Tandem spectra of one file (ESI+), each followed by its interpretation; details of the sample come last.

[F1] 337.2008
97.0285:327[C5H5O2+] 123.0805:46[C8H11O+] 123.1170:37 129.0548:62[C6H9O3+] 151.0755:335[C9H11O2+ (C10H18O3 lost)] 161.0964:45[C11H13O+ (C8H16O4 lost)] 175.1119:78[C12H15O+ (C7H14O4 lost)] 179.0704:37 189.1277:122[C13H17O+ (C6H12O4 lost)] 191.1430:48[C13H19O+ (C6H10O4 lost)] 207.1383:202[C13H19O2+ (C6H10O3 lost)] 217.1225:68[C14H17O2+ (C5H12O3 lost)] 235.1330:999[C14H19O3+ (C5H10O2 lost)] 287.1630:38 305.1737:77 319.1901:53[C19H27O4+ (H2O lost)] 319.2273:35 337.2007:948[precursor]
C19H29O5+; most likely C19H28O5 as [M+H]+. No structure assigned. Eluted at 447 s.

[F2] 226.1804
81.0701:239[C6H9+ (C7H15NO2 lost)] 83.0857:192[C6H11+ (C7H13NO2 lost)] 93.0700:95[C7H9+ (C6H15NO2 lost)] 95.0856:191[C7H11+ (C6H13NO2 lost)] 97.0650:60[C6H9O+ (C7H15NO lost)] 97.1013:137[C7H13+ (C6H11NO2 lost)] 107.0856:170[C8H11+ (C5H13NO2 lost)] 111.0806:58[C7H11O+ (C6H13NO lost)] 121.1013:154[C9H13+ (C4H11NO2 lost)] 124.1122:55[C8H14N+ (C5H10O2 lost)] 163.0869:55 163.1483:317[C12H19+ (CH5NO2 lost)] 173.1326:95[C13H17+ (2 H2O + NH3 lost)] 180.1748:692[C12H22N+ (CH2O2 lost)] 181.1589:117[C12H21O+ (CH3NO lost)] 198.1854:98 208.1697:74[C13H22NO+ (H2O lost)] 226.1805:999[precursor]
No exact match. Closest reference: Brassylic acid, O=C(O)CCCCCCCCCCCC(=O)O ([M+H-H2O]+ 227.1642), shifted by -0.9840 (+HN -O). Ion formula C13H24NO2+. Treat the relationship as a lead only. Eluted at 442 s.

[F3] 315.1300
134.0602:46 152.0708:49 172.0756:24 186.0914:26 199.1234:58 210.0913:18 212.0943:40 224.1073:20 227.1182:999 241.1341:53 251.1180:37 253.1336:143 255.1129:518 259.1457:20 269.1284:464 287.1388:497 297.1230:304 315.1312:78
No annotation. Eluted at 444 s.

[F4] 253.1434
99.0441:198[C5H7O2+ (C9H14O2 lost)] 107.0856:187[C8H11+ (C6H10O4 lost)] 109.0649:72[C7H9O+ (C7H12O3 lost)] 121.1013:71[C9H13+ (C5H8O4 lost)] 123.0805:305[C8H11O+ (C6H10O3 lost)] 133.1013:217[C10H13+ (C4H8O4 lost)] 135.0805:258[C9H11O+ (C5H10O3 lost)] 147.1169:234[C11H15+ (C3H6O4 lost)] 151.0755:85[C9H11O2+ (C5H10O2 lost)] 157.1014:78[C12H13+ (C2H8O4 lost)] 159.0809:81[C11H11O+ (C3H10O3 lost)] 175.1119:453[C12H15O+ (C2H6O3 lost)] 177.0912:279[C11H13O2+ (C3H8O2 lost)] 193.1224:334[C12H17O2+ (C2H4O2 lost)] 195.1017:213[C11H15O3+ (C3H6O lost)] 217.1227:617[C14H17O2+ (2 H2O lost)] 235.1331:999[C14H19O3+ (H2O lost)] 253.1433:346[precursor]
C14H21O4+; most likely C14H20O4 as [M+H]+. No structure assigned. Eluted at 457 s.

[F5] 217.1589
91.0543:534[C7H7+ (C8H14O lost)] 105.0700:721[C8H9+ (C7H12O lost)] 107.0856:467[C8H11+ (C7H10O lost)] 119.0856:831[C9H11+ (C6H10O lost)] 129.0699:406[C10H9+ (C5H12O lost)] 131.0856:403[C10H11+ (C5H10O lost)] 133.1012:652[C10H13+ (C5H8O lost)] 142.0778:694[C11H10+•] 143.0857:805[C11H11+ (C4H10O lost)] 145.1013:360[C11H13+ (C4H8O lost)] 156.0936:486[C12H12+•] 157.1014:999[C12H13+ (C3H8O lost)] 169.1014:477[C13H13+ (C2H8O lost)] 171.1170:455[C13H15+ (C2H6O lost)] 173.1326:847[C13H17+ (C2H4O lost)] 184.1248:417[C14H16+•] 199.1482:669[C15H19+ (H2O lost)] 217.1591:599[precursor]
Ion formula C15H21O+; adduct and structure open. Eluted at 438 s.

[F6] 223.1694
81.0701:70[C6H9+ (C8H14O2 lost)] 93.0699:37 95.0492:157[C6H7O+ (C8H16O lost)] 95.0856:39 99.0441:999[C5H7O2+ (C9H16 lost)] 107.0856:120[C8H11+ (C6H12O2 lost)] 109.0648:42[C7H9O+ (C7H14O lost)] 109.1013:47[C8H13+ (C6H10O2 lost)] 121.1012:61[C9H13+ (C5H10O2 lost)] 123.1168:83[C9H15+ (C5H8O2 lost)] 145.1012:68[C11H13+ (C3H10O2 lost)] 147.1169:148[C11H15+ (C3H8O2 lost)] 163.0869:53 163.1483:220[C12H19+ (C2H4O2 lost)] 187.1483:62[C14H19+ (2 H2O lost)] 205.0975:49 205.1588:118[C14H21O+ (H2O lost)] 223.1693:56[precursor]
Ion formula C14H23O2+; adduct and structure open. Eluted at 459 s.

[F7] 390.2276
77.1112:41 85.0650:999[C5H9O+] 95.0304:36 95.0856:57[C7H11+] 105.0705:50[C8H9+] 107.0852:51[C8H11+] 121.1012:71[C9H13+] 139.0651:41 160.0758:48[C10H10NO+] 226.1247:45 238.1223:52 271.9293:37 288.1590:299[C17H22NO3+ (C5H10O2 lost)] 312.1971:76[C20H26NO2+ (C2H6O3 lost)] 340.1909:58[C21H26NO3+ (CH6O2 lost)] 346.2096:40 372.2186:660[C22H30NO4+ (H2O lost)] 390.2316:275[precursor]
Ion formula C22H32NO5+; adduct and structure open. Eluted at 453 s.

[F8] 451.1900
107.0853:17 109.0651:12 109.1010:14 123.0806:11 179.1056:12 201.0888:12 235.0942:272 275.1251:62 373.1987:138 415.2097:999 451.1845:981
No confident match or formula. Eluted at 455 s.

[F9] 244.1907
81.0701:70[C6H9+ (C7H17NO3 lost)] 83.0857:62[C6H11+ (C7H15NO3 lost)] 93.0699:29 95.0856:66[C7H11+ (C6H15NO3 lost)] 97.0648:21 97.1012:45[C7H13+ (C6H13NO3 lost)] 107.0856:56[C8H11+ (C5H15NO3 lost)] 109.1013:21 111.0807:25 121.1013:49[C9H13+ (C4H13NO3 lost)] 124.1123:25 163.1483:128[C12H19+ (CH7NO3 lost)] 173.1327:48[C13H17+ (H9NO3 lost)] 180.1748:271[C12H22N+ (CH2O2 + H2O lost)] 181.1588:57[C12H21O+ (CH5NO2 lost)] 198.1855:51[C12H24NO+ (CH2O2 lost)] 208.1698:48[C13H22NO+ (2 H2O lost)] 226.1805:999[C13H24NO2+ (H2O lost)]
C13H26NO3+; most likely C13H25NO3 as [M+H]+. No structure assigned. Class: Fatty Acyls. Eluted at 442 s.
Structure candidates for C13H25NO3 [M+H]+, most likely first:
- 13-amino-13-oxotridecanoic acid, NC(=O)CCCCCCCCCCCC(=O)O (in silico) 0.21
- something else 0.79

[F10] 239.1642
83.0857:237[C6H11+ (C8H12O3 lost)] 93.0698:158[C7H9+ (C7H14O3 lost)] 105.0337:238[C7H5O+ (C7H18O2 lost)] 107.0856:326[C8H11+ (C6H12O3 lost)] 109.1013:158[C8H13+ (C6H10O3 lost)] 111.0808:183[C7H11O+ (C7H12O2 lost)] 119.0855:185[C9H11+ (C5H12O3 lost)] 123.0806:460[C8H11O+ (C6H12O2 lost)] 133.1012:268[C10H13+ (C4H10O3 lost)] 135.1168:164[C10H15+ (C4H8O3 lost)] 151.0755:706[C9H11O2+ (C5H12O lost)] 161.0963:263[C11H13O+ (C3H10O2 lost)] 163.0757:275 163.1120:148[C11H15O+ (C3H8O2 lost)] 179.1067:603[C11H15O2+ (C3H8O lost)] 207.1381:269[C13H19O2+ (CH4O lost)] 221.1539:390[C14H21O2+ (H2O lost)] 239.1643:999[precursor]
Ion formula C14H23O3+; adduct and structure open. Eluted at 446 s.

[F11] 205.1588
81.0701:664[C6H9+ (C8H12O lost)] 95.0492:999[C6H7O+ (C8H14 lost)] 105.0700:334[C8H9+ (C6H12O lost)] 107.0856:243[C8H11+ (C6H10O lost)] 109.0649:509[C7H9O+ (C7H12 lost)] 109.1013:454[C8H13+ (C6H8O lost)] 119.0857:270[C9H11+ (C5H10O lost)] 121.1012:224[C9H13+ (C5H8O lost)] 123.0805:270[C8H11O+ (C6H10 lost)] 123.1169:777[C9H15+ (C5H6O lost)] 135.0806:276[C9H11O+ (C5H10 lost)] 145.1014:456[C11H13+ (C3H8O lost)] 147.1170:953[C11H15+ (C3H6O lost)] 149.0963:229[C10H13O+ (C4H8 lost)] 161.1327:242[C12H17+ (C2H4O lost)] 163.1483:276[C12H19+ (C2H2O lost)] 187.1483:356[C14H19+ (H2O lost)] 205.1590:942[precursor]
Ion formula C14H21O+; adduct and structure open. Eluted at 460 s.

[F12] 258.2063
81.0700:32 95.0493:21 95.0857:23 99.0442:999[C5H7O2+ (C9H21NO lost)] 107.0856:21 109.0654:27 109.1011:19 119.0857:28 123.1169:25 145.1016:25 147.1167:30 149.0959:24 161.1330:18 163.1118:17 163.1484:97[C12H19+ (C2H9NO3 lost)] 205.1581:112[C14H21O+ (2 H2O + NH3 lost)] 223.1702:102[C14H23O2+ (H2O + NH3 lost)] 240.1953:21
C14H28NO3+; most likely C14H24O3 as [M+NH4]+. No structure assigned. Eluted at 462 s.

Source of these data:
Organism or sample type: Pseudo-nitzschia galaxiae
Acquired on: Q-Exactive
Preparation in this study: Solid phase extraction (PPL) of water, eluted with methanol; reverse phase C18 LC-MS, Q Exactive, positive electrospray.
Run details: material: culture dissolved organic matter; extract: filtered (DOM)
Project: Pseudonitzschia Metabolomes
